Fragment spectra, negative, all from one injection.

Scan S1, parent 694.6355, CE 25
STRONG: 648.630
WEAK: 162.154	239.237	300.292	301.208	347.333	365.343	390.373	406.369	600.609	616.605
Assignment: Composition C43H84NO5-; not identified further. Likely class: Sphingolipids. It comes off at 824 s.
Peaks: 648.630 C42H82NO3- (CH2O2 lost); 390.373 C26H48NO-

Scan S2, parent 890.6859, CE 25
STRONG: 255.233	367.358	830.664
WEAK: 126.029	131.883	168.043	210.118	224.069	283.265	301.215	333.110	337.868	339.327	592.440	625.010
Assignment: Head-group and chain ions give phosphatidylcholine: PC 16:0_24:0, C48H96NO8P, [M+HCOO]-. It comes off at 837 s.
Peaks: 830.664 C47H93NO8P- (C2H4O2 lost); 367.358 C24H47O2-; 339.327 C22H43O2-; 283.265 C18H35O2-; 255.233 C16H31O2-; 168.043 C4H11NO4P-

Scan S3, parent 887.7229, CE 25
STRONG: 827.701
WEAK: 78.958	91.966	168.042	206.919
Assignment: [M+HCOO]- of SM 44:1;O2, C49H99N2O6P (rule-based lipid annotation). It comes off at 843 s.
Peaks: 827.701 C48H96N2O6P- (C2H4O2 lost); 168.042 C4H11NO4P-

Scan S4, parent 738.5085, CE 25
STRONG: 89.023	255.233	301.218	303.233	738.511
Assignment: C41H73NO8P-; most likely C41H74NO8P as [M-H]-. No structure assigned. Likely class: Glycerophospholipids. It comes off at 848 s.
Peaks: 738.511 precursor; 303.233 C20H31O2-; 301.218 C20H29O2-; 255.233 C16H31O2-

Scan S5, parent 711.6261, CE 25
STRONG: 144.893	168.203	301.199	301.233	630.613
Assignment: Not annotated. It comes off at 856 s.

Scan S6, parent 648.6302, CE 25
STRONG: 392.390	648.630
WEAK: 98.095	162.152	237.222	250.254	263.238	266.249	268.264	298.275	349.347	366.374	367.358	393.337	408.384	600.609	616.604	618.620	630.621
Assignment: C42H83NO3, seen as [M-H]-: Cer 42:1;O2. (ceramide). It comes off at 858 s.
Peaks: 648.630 precursor; 630.621 C42H80NO2- (H2O lost); 408.384 C26H50NO2-; 392.390 C26H50NO-; 367.358 C24H47O2-; 366.374 C24H48NO-; 349.347 C24H45O-; 298.275 C18H36NO2-; 268.264 C17H34NO-; 266.249 C17H32NO-; 263.238 C18H31O-; 237.222 C16H29O-

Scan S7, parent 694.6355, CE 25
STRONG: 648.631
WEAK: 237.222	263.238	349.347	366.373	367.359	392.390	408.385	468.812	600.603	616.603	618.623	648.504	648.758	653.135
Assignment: Composition C43H84NO5-; not identified further. Likely class: Sphingolipids. It comes off at 864 s.
Peaks: 648.631 C42H82NO3- (CH2O2 lost); 392.390 C26H50NO-; 263.238 C18H31O-; 237.222 C16H29O-

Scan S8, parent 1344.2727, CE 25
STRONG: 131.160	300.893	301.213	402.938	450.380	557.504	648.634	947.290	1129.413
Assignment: Unknown. It comes off at 865 s.

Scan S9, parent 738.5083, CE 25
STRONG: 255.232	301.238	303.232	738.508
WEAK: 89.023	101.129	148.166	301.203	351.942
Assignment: C41H73NO8P-; most likely C41H74NO8P as [M-H]-. No structure assigned. It comes off at 876 s.
Peaks: 738.508 precursor; 303.232 C20H31O2-; 301.238 C17H33O4-; 255.232 C16H31O2-

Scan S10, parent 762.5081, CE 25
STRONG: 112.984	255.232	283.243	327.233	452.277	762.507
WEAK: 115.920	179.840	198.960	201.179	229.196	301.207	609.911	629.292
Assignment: C43H73NO8P-; most likely C43H74NO8P as [M-H]-. No structure assigned. Likely class: Glycerophospholipids. It comes off at 884 s.
Peaks: 762.507 precursor; 452.277 C21H43NO7P-; 327.233 C22H31O2-; 283.243 C21H31-; 255.232 C16H31O2-; 229.196 C17H25-

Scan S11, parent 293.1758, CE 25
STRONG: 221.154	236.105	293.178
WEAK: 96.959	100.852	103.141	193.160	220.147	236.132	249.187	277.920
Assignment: No annotation. It comes off at 917 s.

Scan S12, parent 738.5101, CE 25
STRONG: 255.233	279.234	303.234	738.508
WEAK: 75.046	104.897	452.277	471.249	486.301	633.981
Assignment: C41H73NO8P-; most likely C41H74NO8P as [M-H]-. No structure assigned. Likely class: Glycerophospholipids. It comes off at 926 s.
Peaks: 738.508 precursor; 452.277 C21H43NO7P-; 303.234 C20H31O2-; 255.233 C16H31O2-; 75.046 C3H7O2-

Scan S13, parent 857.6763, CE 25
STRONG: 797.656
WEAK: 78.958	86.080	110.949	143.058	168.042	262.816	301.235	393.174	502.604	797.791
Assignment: [M+HCOO]- of SM 42:2;O2, C47H93N2O6P (rule-based lipid annotation). It comes off at 964 s.
Peaks: 797.656 C46H90N2O6P- (C2H4O2 lost); 168.042 C4H11NO4P-

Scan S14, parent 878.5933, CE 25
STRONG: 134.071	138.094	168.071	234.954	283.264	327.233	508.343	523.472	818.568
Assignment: [M+HCOO]- of PC 18:0_22:6, C48H84NO8P (rule-based lipid annotation). It comes off at 964 s.
Peaks: 818.568 C47H81NO8P- (C2H4O2 lost); 523.472 C33H63O4-; 508.343 C32H46NO4-; 327.233 C22H31O2-; 283.264 C18H35O2-

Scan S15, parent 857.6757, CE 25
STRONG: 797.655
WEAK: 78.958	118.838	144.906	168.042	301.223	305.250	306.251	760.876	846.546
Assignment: Lipid: SM 42:2;O2 (C47H93N2O6P, [M+HCOO]-). It comes off at 997 s.
Peaks: 797.655 C46H90N2O6P- (C2H4O2 lost); 168.042 C4H11NO4P-

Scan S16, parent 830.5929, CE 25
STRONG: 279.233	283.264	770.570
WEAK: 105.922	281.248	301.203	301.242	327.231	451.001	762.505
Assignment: PC 36:2, C44H84NO8P, [M+HCOO]-; phosphatidylcholine by its class-specific fragments. It comes off at 1036 s.
Peaks: 770.570 C43H81NO8P- (C2H4O2 lost); 327.231 C15H36O5P-; 283.264 C18H35O2-; 281.248 C18H33O2-; 279.233 C18H31O2-

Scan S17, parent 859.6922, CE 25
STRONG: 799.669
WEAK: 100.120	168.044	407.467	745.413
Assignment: Lipid: SM 42:1;O2 (C47H95N2O6P, [M+HCOO]-). It comes off at 1052 s.
Peaks: 799.669 C46H92N2O6P- (C2H4O2 lost)

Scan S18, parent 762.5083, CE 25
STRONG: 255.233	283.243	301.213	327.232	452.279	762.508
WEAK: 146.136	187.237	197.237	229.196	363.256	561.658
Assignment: C43H73NO8P-; most likely C43H74NO8P as [M-H]-. No structure assigned. Likely class: Glycerophospholipids. It comes off at 1072 s.
Peaks: 762.508 precursor; 363.256 C25H33NO-•; 327.232 C22H31O2-; 283.243 C21H31-; 255.233 C16H31O2-; 229.196 C17H25-

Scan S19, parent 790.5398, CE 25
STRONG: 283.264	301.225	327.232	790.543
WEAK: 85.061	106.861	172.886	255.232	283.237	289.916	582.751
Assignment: C45H77NO8P-; most likely C45H78NO8P as [M-H]-. No structure assigned. Likely class: Glycerophospholipids. It comes off at 1109 s.
Peaks: 790.543 precursor; 327.232 C22H31O2-; 283.264 C18H35O2-; 255.232 C16H31O2-

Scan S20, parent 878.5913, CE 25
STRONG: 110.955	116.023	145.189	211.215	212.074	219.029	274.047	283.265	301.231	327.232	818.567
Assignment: Level 3: PC 18:0_22:6 | C48H84NO8P | [M+HCOO]-. It comes off at 1117 s.
Peaks: 327.232 C22H31O2-; 274.047 C10H13NO6P-; 219.029 C11H7O5-

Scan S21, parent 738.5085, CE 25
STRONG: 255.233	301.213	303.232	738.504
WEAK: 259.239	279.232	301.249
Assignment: C41H73NO8P-; most likely C41H74NO8P as [M-H]-. No structure assigned. Likely class: Glycerophospholipids. It comes off at 1118 s.
Peaks: 738.504 precursor; 303.232 C20H31O2-; 279.232 C18H31O2-; 255.233 C16H31O2-

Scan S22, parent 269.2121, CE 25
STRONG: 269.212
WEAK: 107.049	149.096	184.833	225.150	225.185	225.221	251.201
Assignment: Composition C16H29O3-; not identified further. It comes off at 1135 s.
Peaks: 269.212 precursor; 251.201 C16H27O2- (H2O lost); 225.221 C15H29O- (CO2 lost); 225.185 C14H25O2- (C2H4O lost); 225.150 C13H21O3- (C3H8 lost); 107.049 C7H7O- (C9H22O2 lost)

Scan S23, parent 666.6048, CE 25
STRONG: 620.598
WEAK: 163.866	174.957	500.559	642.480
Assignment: Composition C41H80NO5-; not identified further. Likely class: Sphingolipids. It comes off at 1249 s.
Peaks: 620.598 C40H78NO3- (CH2O2 lost)

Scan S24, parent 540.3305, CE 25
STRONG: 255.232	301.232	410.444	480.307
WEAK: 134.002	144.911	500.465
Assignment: LPC 16:0, C24H50NO7P, [M+HCOO]-; lysophosphatidylcholine by its class-specific fragments. It comes off at 1276 s.
Peaks: 255.232 C16H31O2-; 134.002 C3H5NO3P-

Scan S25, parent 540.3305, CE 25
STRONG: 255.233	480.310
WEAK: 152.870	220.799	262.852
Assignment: LPC 16:0, C24H50NO7P, [M+HCOO]-; lysophosphatidylcholine by its class-specific fragments. Branching and the place of the chain on the backbone are not determined. It comes off at 1368 s.
Peaks: 480.310 C23H47NO7P- (C2H4O2 lost); 255.233 C16H31O2-

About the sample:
Instrument: Thermo Q Exactive Plus Orbitrap
This injection: run type: pooled QC; method: negative mode, reversed phase C18; chromatography: Reversed phase; ACQUITY UPLC CSH C18 (100 x 2.1mm,1.7um); material: Liver
Study: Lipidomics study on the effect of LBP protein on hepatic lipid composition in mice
